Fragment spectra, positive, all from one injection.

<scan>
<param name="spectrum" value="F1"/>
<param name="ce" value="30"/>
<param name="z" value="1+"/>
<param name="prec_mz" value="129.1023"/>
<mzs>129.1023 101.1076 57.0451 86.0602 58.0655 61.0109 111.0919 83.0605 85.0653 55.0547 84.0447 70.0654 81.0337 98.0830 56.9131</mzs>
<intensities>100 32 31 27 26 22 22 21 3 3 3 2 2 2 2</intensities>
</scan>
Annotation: Ion C6H13N2O+, likely [M+H]+ of C6H12N2O; structure open. Confidence 0.89. Retention time: 2.4 min.

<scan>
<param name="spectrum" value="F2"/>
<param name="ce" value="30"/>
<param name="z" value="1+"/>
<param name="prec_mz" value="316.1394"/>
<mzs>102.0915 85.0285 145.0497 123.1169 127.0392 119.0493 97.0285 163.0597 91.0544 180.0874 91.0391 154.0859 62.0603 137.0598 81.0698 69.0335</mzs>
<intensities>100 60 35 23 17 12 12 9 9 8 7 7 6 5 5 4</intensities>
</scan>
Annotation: Ion formula C14H22NO7+; adduct and structure open. Class: Organooxygen compounds. Confidence 0.99. Retention time: 2.4 min.

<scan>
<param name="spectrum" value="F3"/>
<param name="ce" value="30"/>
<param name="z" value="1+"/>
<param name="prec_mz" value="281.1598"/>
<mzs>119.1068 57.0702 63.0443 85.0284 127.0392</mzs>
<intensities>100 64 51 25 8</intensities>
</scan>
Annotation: Ion C12H25O7+, likely [M+H]+ of C12H24O7; structure open. Class: Organooxygen compounds. Confidence 0.99. Retention time: 2.4 min.
Ranked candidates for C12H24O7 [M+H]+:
  2-(2-butoxyethoxy)-6-(hydroxymethyl)oxane-3,4,5-triol, CCCCOCCOC1OC(CO)C(O)C(O)C1O (in silico) 0.22
  something else 0.78

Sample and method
Source: Arabidopsis thaliana
Instrument: Thermo Q Exactive HF hybrid Orbitrap
Material: plant tissue
Method: HILIC amide, positive mode
Data set: Arabidopsis Nit1 knockout metabolomics
